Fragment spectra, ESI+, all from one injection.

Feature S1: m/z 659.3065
341.149:100[C19H21N2O4+] 506.228:77[C28H32N3O6+ (loss of C8H11NO2)] 494.228:74[C27H32N3O6+ (loss of C9H11NO2)] 325.154:41[C19H21N2O3+] 385.175:40[C21H25N2O5+] 299.139:39[C17H19N2O3+] 313.154:35[C18H21N2O3+] 383.159:33[C21H23N2O5+] 166.086:30[C9H12NO2+] 239.118:27[C15H15N2O+]
-> Composition C36H43N4O8+; not identified further. Class: Tetrapyrroles and derivatives. Confidence 0.98. CE 27.5.

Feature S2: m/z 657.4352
291.195:100[C18H27O3+] 67.055:84[C5H7+] 109.065:74[C7H9O+] 81.070:66[C6H9+] 79.055:60[C6H7+] 95.050:58[C6H7O+] 91.055:58[C7H7+] 135.080:50[C9H11O+] 93.070:50[C7H9+] 105.070:48[C8H9+]
-> Composition C39H61O8+; not identified further. Confidence 0.93. CE 27.5.

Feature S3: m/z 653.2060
345.096:100[C18H17O7+] 315.050:36[C16H11O7+] 330.073:17[C17H14O7+•] 287.055:6[C15H11O6+] 255.028:6 178.062:3 346.100:2 300.026:2
-> Level 3: C30H36O16 | [M+H]+ | COc1cc(-c2cc(=O)c3c(O)cc(OC4OC(COC5OC(C)C(O)C(O)C5O)C(O)C(O)C4O)cc3o2)cc(OC)c1OC or isomer. Compound class: Phenylpropanoids and polyketides > Flavonoids. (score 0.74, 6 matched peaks). CE 27.5.

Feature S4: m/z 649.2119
167.070:100[C9H11O3+] 345.097:70[C18H17O7+] 107.049:41[C7H7O+] 401.159:16[C22H25O7+] 79.055:10[C6H7+] 124.052:6 125.060:4[C7H9O2+] 165.018:4[C8H5O4+] 183.029:4 346.100:3
-> Tentative composition C31H37O15+. Confidence 0.51. CE 27.5.

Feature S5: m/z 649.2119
167.070:100[C9H11O3+] 345.097:70[C18H17O7+] 107.049:41[C7H7O+] 401.159:16[C22H25O7+] 79.055:10[C6H7+] 124.052:6 125.060:4[C7H9O2+] 165.018:4[C8H5O4+] 183.029:4 346.100:3
-> Tentative composition C31H37O15+. Confidence 0.51. CE 27.5.

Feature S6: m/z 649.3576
79.055:100[C6H7+] 91.055:94[C7H7+] 93.070:87[C7H9+] 67.055:76[C5H7+] 81.070:64[C6H9+] 105.070:62[C8H9+] 281.175:60[C16H25O4+] 487.304:44[C29H43O6+ (loss of C6H10O5)] 95.050:41[C6H7O+] 147.117:40[C11H15+]
-> Composition C35H53O11+; not identified further. Confidence 0.94. CE 27.5.

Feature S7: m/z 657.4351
291.195:100[C18H27O3+] 81.070:80[C6H9+] 67.055:78[C5H7+] 79.055:68[C6H7+] 275.201:64[C18H27O2+] 105.070:60[C8H9+] 91.055:59[C7H7+] 93.070:55[C7H9+] 107.086:47[C8H11+] 119.086:41[C9H11+]
-> Composition C39H61O8+; not identified further. Confidence 0.93. CE 27.5.

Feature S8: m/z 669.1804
331.081:100[C17H15O7+] 301.034:30[C15H9O7+] 316.057:14[C16H12O7+•] 153.018:10[C7H5O4+] 273.039:7[C14H9O6+] 228.041:4 231.029:3 256.036:3 332.084:3 149.023:3
-> Tentative composition C33H33O15+. Confidence 0.79. CE 27.5.

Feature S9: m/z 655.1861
361.091:100[C18H17O8+] 331.044:16[C16H11O8+] 346.068:16[C17H14O8+•] 178.062:13[C10H10O3+•] 185.008:5 186.016:5 168.005:4 179.070:3[C10H11O3+] 303.049:3[C15H11O7+] 362.094:2
-> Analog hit: Kakkalide | COc1ccc(-c2coc3cc(OC4OC(COC5OCC(O)C(O)C5O)C(O)C(O)C4O)c(OC)c(O)c3c2=O)cc1 | [M+H]+ | delta +46.0055 | +CH2O2. So [M+H]+ of C29H34O17. The formula is firmer than the structure. CE 27.5.

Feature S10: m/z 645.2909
490.196:100[C27H28N3O6+ (loss of C8H13NO2)] 613.265:95[C34H37N4O7+ (loss of CH4O)] 337.118:89[C19H17N2O4+] 297.123:83[C17H17N2O3+] 166.086:65[C9H12NO2+] 448.186:59[C25H26N3O5+ (loss of C10H15NO3)] 285.123:58[C16H17N2O3+] 279.112:54[C17H15N2O2+] 136.076:48[C8H10NO+] 449.194:47[C25H27N3O5+•]
-> C35H41N4O8+; most likely C35H40N4O8 as [M+H]+. No structure assigned. Class: Tetrapyrroles and derivatives. Confidence 0.99. CE 27.5.
Structure candidates for C35H40N4O8 [M+H]+, most likely first: C=CC1=C(C)C(Cc2[nH]c(C3c4[nH]c(Cc5[nH]c(C=O)c(C)c5CCO)c(C)c4C(=O)C3C(=O)OC)c(CCC(=O)O)c2C)NC1=O: 0.43; something else: 0.57

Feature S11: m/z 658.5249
313.274:100[C19H37O3+] 67.055:81[C5H7+] 229.143:77[C12H21O4+] 81.071:68[C6H9+] 109.102:56[C8H13+] 467.375:40 95.086:38[C7H11+] 57.071:33[C4H9+] 71.086:32[C5H11+] 79.055:30[C6H7+]
-> C37H72NO8+; most likely C37H68O8 as [M+NH4]+. No structure assigned. Confidence 0.93. CE 27.5.

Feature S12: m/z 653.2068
359.112:100[C19H19O7+] 329.065:32[C17H13O7+] 344.089:20[C18H16O7+•] 301.070:7[C16H13O6+] 269.044:6 314.042:5 178.062:5 360.115:3
-> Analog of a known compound (COc1c(OC2OC(COC3OCC(O)(CO)C3O)C(O)C(O)C2O)cc2occ(-c3ccc4c(c3)OCO4)c(=O)c2c1OC); mass difference +16.0313, +CH4. Ion C30H37O16+, neutral C30H36O16. The formula is firmer than the structure. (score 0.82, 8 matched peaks). CE 27.5.

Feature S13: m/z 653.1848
345.096:100[C18H17O7+] 315.049:39[C16H11O7+] 330.073:19[C17H14O7+•] 287.055:7[C15H11O6+] 255.028:6 346.100:5 147.044:4 178.062:3 300.026:3 269.044:2
-> Composition C33H33O14+; not identified further. Class: Flavonoids. Confidence 0.90. CE 27.5.

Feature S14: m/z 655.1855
361.091:100[C18H17O8+] 346.068:15[C17H14O8+•] 331.044:14[C16H11O8+] 178.062:12[C10H10O3+•] 69.034:7 85.029:6 523.144:5[C24H27O13+ (loss of C5H8O4)] 97.029:5 186.016:4 185.008:4
-> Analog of Kakkalide (COc1ccc(-c2coc3cc(OC4OC(COC5OCC(O)C(O)C5O)C(O)C(O)C4O)c(OC)c(O)c3c2=O)cc1); mass difference +46.0055, +CH2O2. Likely C29H34O17, observed as [M+H]+. Treat the relationship as a lead only. CE 27.5.

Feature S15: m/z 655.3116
655.312:100[precursor] 549.249:19[C33H33N4O4+ (loss of C4H10O3)] 521.256:12 609.270:10[C35H37N4O6+ (loss of C2H6O)] 595.292:9[C35H39N4O5+ (loss of C2H4O2)] 435.218:9 433.206:5[C21H29N4O6+] 462.203:5[C26H28N3O5+ (loss of C11H15NO2)] 434.210:5 407.224:4[C27H27N4+]
-> C37H43N4O7+; most likely C37H42N4O7 as [M+H]+. No structure assigned. Class: Tetrapyrroles and derivatives. Confidence 0.93. CE 27.5.

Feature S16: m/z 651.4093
67.055:100[C5H7+] 81.070:69[C6H9+] 81.034:57[C5H5O+] 109.101:49[C8H13+] 95.086:45[C7H11+] 93.070:37[C7H9+] 83.050:33[C5H7O+] 79.055:33[C6H7+] 69.034:32[C4H5O+] 55.055:30[C4H7+]
-> Composition C36H59O10+; not identified further. Confidence 0.99. CE 27.5.

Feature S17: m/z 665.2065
167.070:100[C9H11O3+] 181.049:26[C9H9O4+] 417.154:21[C22H25O8+] 173.060:19[C11H9O2+] 665.207:18[precursor] 387.143:10[C21H23O7+] 145.065:10[C10H9O+] 123.044:6[C7H7O2+] 117.070:6[C9H9+] 233.081:5[C13H13O4+]
-> C31H37O16+; most likely C31H36O16 as [M+H]+. No structure assigned. Class: Lignan glycosides. Confidence 0.70. CE 27.5.

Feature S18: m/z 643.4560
81.070:100[C6H9+] 67.055:77[C5H7+] 105.070:74[C8H9+] 91.055:67[C7H7+] 93.070:65[C7H9+] 79.055:60[C6H7+] 119.086:58[C9H11+] 95.086:53[C7H11+] 275.200:51[C18H27O2+] 133.101:48[C10H13+]
-> Composition C39H63O7+; not identified further. Confidence 0.97. CE 27.5.

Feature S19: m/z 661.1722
367.078:100[C18H16NaO7+] 661.173:98[precursor] 317.083:3 368.077:3 345.096:2
-> C29H34NaO16+; most likely C29H34O16 as [M+Na]+. No structure assigned. Confidence 0.99. CE 27.5.
Structure candidates for C29H34O16 [M+Na]+, most likely first: COc1cc(O)c2c(=O)c(-c3cc(OC)c(OC)c(OC4OC(COC5OC(CO)C(O)C5O)C(O)C(O)C4O)c3)coc2c1: 0.30; COc1cc(O)c(-c2coc3cc(OC4OC(COC5OCC(O)(CO)C5O)C(O)C(O)C4O)cc(OC)c3c2=O)cc1OC: 0.03; something else: 0.67

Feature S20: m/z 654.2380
175.075:100[C11H11O2+] 205.086:95[C12H13O3+] 137.060:82[C8H9O2+] 235.096:58[C13H15O4+] 371.148:48[C21H23O6+] 85.029:45[C4H5O2+] 265.107:42[C14H17O5+] 217.086:42[C13H13O3+] 173.060:40[C11H9O2+] 167.070:37[C9H11O3+]
-> C30H40NO15+; most likely C30H36O15 as [M+NH4]+. No structure assigned. Class: Lignan glycosides. Confidence 1.00. CE 27.5.

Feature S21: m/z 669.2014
345.096:100[C18H17O7+] 315.049:42[C16H11O7+] 330.073:18[C17H14O7+•] 287.055:7[C15H11O6+] 255.029:6 346.100:4 178.062:3 300.026:2 269.044:2
-> Composition C30H37O17+; not identified further. Class: Isoflavonoids. Confidence 0.98. CE 27.5.

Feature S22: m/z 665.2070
167.070:100[C9H11O3+] 181.049:25[C9H9O4+] 417.154:22[C22H25O8+] 665.206:21[precursor] 173.060:18[C11H9O2+] 387.143:11[C21H23O7+] 145.065:9[C10H9O+] 123.044:6[C7H7O2+] 233.081:5[C13H13O4+] 117.070:5[C9H9+]
-> C31H37O16+; most likely C31H36O16 as [M+H]+. No structure assigned. Class: Lignan glycosides. Confidence 0.71. CE 27.5.

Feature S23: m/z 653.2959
653.296:100[precursor] 503.244:51 535.270:43 465.228:40 579.259:38[C34H35N4O5+ (loss of C3H6O2)] 621.269:23[C36H37N4O6+ (loss of CH4O)] 594.282:20[C35H38N4O5+•] 421.238:11 405.207:8 551.267:8
-> C37H41N4O7+; most likely C37H40N4O7 as [M+H]+. No structure assigned. Class: Tetrapyrroles and derivatives. Confidence 0.92. CE 27.5.
Structure candidates for C37H40N4O7 [M+H]+, most likely first: C=Cc1c(C)c2cc3nc(c4c5nc(cc6[nH]c(cc1[nH]2)c(C)c6CC)C(C)=C5C(=O)OC4(OC)C(=O)OC)C(CCC(=O)OC)C3C: 0.30; C=Cc1c2[nH]c(c1C)C=C1N=C(C(=C(O)C(=O)OC)C3=NC(=CC4=NC(=C2)C(C)=C4CC)C(C)=C3C(=O)OC)C(CCC(=O)OC)C1C: 0.24; CCC1=C(C=O)c2cc3[nH]c(cc4nc(c5c6[nH]c(cc1n2)c(C)c6C(=O)C5(OC)C(=O)OC)C(CCC(=O)OC)C4C)c(C)c3CC (in silico): 0.03; something else: 0.43

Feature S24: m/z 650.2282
202.107:100[C9H16NO4+] 328.139:99[C15H22NO7+] 364.160:45[C15H26NO9+] 184.097:38[C9H14NO3+] 90.055:32[C3H8NO2+] 109.029:28[C6H5O2+] 262.129:24[C11H20NO6+] 124.076:24[C7H10NO+] 72.045:23[C3H6NO+] 116.034:22[C4H6NO3+]
-> Tentative composition C27H40NO17+. Confidence 0.75. CE 27.5.

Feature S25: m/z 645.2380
127.039:100[C6H7O3+] 97.029:20[C5H5O2+] 161.096:9[C11H13O+] 165.091:7[C10H13O2+] 153.018:6[C7H5O4+] 207.101:6[C12H15O3+] 415.044:5 137.096:4[C9H13O+] 627.112:4 289.091:4
-> Best formula C29H40O16 as [M+H]+; not identified further. CE 27.5.

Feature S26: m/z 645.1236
645.123:100[precursor] 360.083:33[C18H16O8+•] 359.076:20[C18H15O8+] 331.081:20[C17H15O7+] 329.065:15[C17H13O7+] 193.086:11[C11H13O3+] 153.018:8[C7H5O4+] 345.060:8[C17H13O8+] 313.034:7[C16H9O7+] 317.065:7[C16H13O7+]
-> C33H25O14+; most likely C33H24O14 as [M+H]+. No structure assigned. Confidence 0.96. CE 27.5.

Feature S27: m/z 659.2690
243.113:100[C14H15N2O2+] 285.123:98[C16H17N2O3+] 303.133:90[C16H19N2O4+] 204.065:41[C11H10NO3+] 172.039:29[C10H6NO2+] 198.091:24[C13H12NO+] 215.118:19[C13H15N2O+] 641.260:13[C35H37N4O8+ (loss of H2O)] 166.086:11[C9H12NO2+] 659.267:9[precursor]
-> C35H39N4O9+; most likely C35H38N4O9 as [M+H]+. No structure assigned. Class: Tetrapyrroles and derivatives. Confidence 0.93. CE 27.5.
Structure candidates for C35H38N4O9 [M+H]+, most likely first: COC(=O)C1C(=O)c2c([nH]c(Cc3[nH]c(C=O)c(C)c3CCO)c2C)C1c1[nH]c(C=C2NC(=O)C(C3CO3)=C2C)c(C)c1CCC(=O)O (in silico): 0.10; something else: 0.90

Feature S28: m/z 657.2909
625.265:100[C35H37N4O7+ (loss of CH4O)] 613.302:72[C35H41N4O6+ (loss of CO2)] 597.272:59[C34H37N4O6+ (loss of C2H4O2)] 581.275:25[C34H37N4O5+ (loss of C2H4O3)] 537.248:23 511.276:15 508.246:15 423.218:15 495.235:14[C27H33N3O6+•] 435.217:13
-> C36H41N4O8+; most likely C36H40N4O8 as [M+H]+. No structure assigned. Class: Tetrapyrroles and derivatives. Confidence 0.91. CE 27.5.

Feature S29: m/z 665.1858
445.128:100[C26H21O7+] 415.081:48[C24H15O7+] 473.123:20[C27H21O8+ (loss of C7H12O6)] 430.104:13[C25H18O7+•] 387.086:10[C23H15O6+] 177.055:9[C10H9O3+] 665.185:5[precursor] 270.052:5 145.028:5[C9H5O2+] 137.023:4[C7H5O3+]
-> C34H33O14+; most likely C34H32O14 as [M+H]+. No structure assigned. Confidence 0.82. CE 27.5.

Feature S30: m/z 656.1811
137.023:100[C7H5O3+] 344.076:53[C17H14NO7+] 327.049:40[C17H11O7+] 303.049:36[C15H11O7+] 345.060:22[C17H13O8+] 362.087:22[C17H16NO8+] 319.045:18[C15H11O8+] 97.029:17[C5H5O2+] 69.034:15[C4H5O+] 85.029:15[C4H5O2+]
-> Composition C28H34NO17+; not identified further. Class: Flavonoids. Confidence 1.00. CE 27.5.

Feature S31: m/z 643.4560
81.070:100[C6H9+] 67.055:69[C5H7+] 91.055:66[C7H7+] 93.070:65[C7H9+] 105.070:61[C8H9+] 79.055:60[C6H7+] 119.086:54[C9H11+] 95.086:48[C7H11+] 107.086:41[C8H11+] 133.101:37[C10H13+]
-> Composition C39H63O7+; not identified further. Confidence 0.97. CE 27.5.

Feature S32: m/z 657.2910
625.265:100[C35H37N4O7+ (loss of CH4O)] 613.301:82[C35H41N4O6+ (loss of CO2)] 597.271:60[C34H37N4O6+ (loss of C2H4O2)] 581.275:29[C34H37N4O5+ (loss of C2H4O3)] 537.248:24 423.219:19[C27H27N4O+] 508.248:15[C33H34NO4+ (loss of C3H7N3O4)] 511.271:15 598.276:15 510.264:13[C33H36NO4+ (loss of C3H5N3O4)]
-> C36H41N4O8+; most likely C36H40N4O8 as [M+H]+. No structure assigned. Class: Tetrapyrroles and derivatives. Confidence 0.91. CE 27.5.

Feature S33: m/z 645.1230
645.123:100[precursor] 329.065:16[C17H13O7+] 360.083:13[C18H16O8+•] 153.018:11[C7H5O4+] 331.081:10[C17H15O7+] 359.076:8[C18H15O8+] 285.040:8[C15H9O6+] 193.086:8[C11H13O3+] 313.034:8[C16H9O7+] 178.062:7[C10H10O3+•]
-> C33H25O14+; most likely C33H24O14 as [M+H]+. No structure assigned. Confidence 0.96. CE 27.5.

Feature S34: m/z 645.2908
337.118:100[C19H17N2O4+] 490.197:98[C27H28N3O6+ (loss of C8H13NO2)] 613.265:92[C34H37N4O7+ (loss of CH4O)] 297.123:92[C17H17N2O3+] 285.123:74[C16H17N2O3+] 166.086:69[C9H12NO2+] 448.186:63[C25H26N3O5+ (loss of C10H15NO3)] 279.112:61[C17H15N2O2+] 449.194:52[C25H27N3O5+•] 450.202:47[C25H28N3O5+ (loss of C10H13NO3)]
-> C35H41N4O8+; most likely C35H40N4O8 as [M+H]+. No structure assigned. Class: Tetrapyrroles and derivatives. Confidence 0.99. CE 27.5.
Structure candidates for C35H40N4O8 [M+H]+, most likely first: C=CC1=C(C)C(Cc2[nH]c(C3c4[nH]c(Cc5[nH]c(C=O)c(C)c5CCO)c(C)c4C(=O)C3C(=O)OC)c(CCC(=O)O)c2C)NC1=O: 0.43; something else: 0.57

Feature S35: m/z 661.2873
506.192:100[C27H28N3O7+ (loss of C8H13NO2)] 166.086:73[C9H12NO2+] 138.091:38[C8H12NO+] 172.039:27[C10H6NO2+] 110.097:27[C7H12N+] 315.049:21[C16H11O7+] 325.118:21[C18H17N2O4+] 120.081:20[C8H10N+] 345.096:19[C18H17O7+] 353.112:19[C19H17N2O5+]
-> C35H41N4O9+; most likely C35H40N4O9 as [M+H]+. No structure assigned. Class: Tetrapyrroles and derivatives. Confidence 0.97. CE 27.5.

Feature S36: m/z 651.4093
67.055:100[C5H7+] 81.070:61[C6H9+] 81.034:53[C5H5O+] 109.101:51[C8H13+] 95.086:39[C7H11+] 93.070:31[C7H9+] 79.055:29[C6H7+] 55.055:27[C4H7+] 91.055:26[C7H7+] 229.143:26[C12H21O4+]
-> Composition C36H59O10+; not identified further. Confidence 0.99. CE 27.5.

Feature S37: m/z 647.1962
177.054:100[C10H9O3+] 97.029:65[C5H5O2+] 145.028:52[C9H5O2+] 167.034:29[C8H7O4+] 117.034:21[C8H5O+] 291.086:20[C15H15O6+] 245.081:14[C14H13O4+] 189.091:8[C12H13O2+] 149.059:7[C9H9O2+] 89.039:7[C7H5+]
-> Tentative composition C31H35O15+. Confidence 0.59. CE 27.5.

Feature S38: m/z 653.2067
359.112:100[C19H19O7+] 329.065:48[C17H13O7+] 344.089:19[C18H16O7+•] 301.070:9[C16H13O6+] 269.044:6 314.042:4 178.062:4 360.116:3 273.075:2
-> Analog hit: a known compound | COc1c(OC2OC(COC3OCC(O)(CO)C3O)C(O)C(O)C2O)cc2occ(-c3ccc4c(c3)OCO4)c(=O)c2c1OC | [M+H]+ | delta +16.0313 | +CH4. Ion C30H37O16+, neutral C30H36O16. The scaffold is a hypothesis. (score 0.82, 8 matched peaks). CE 27.5.
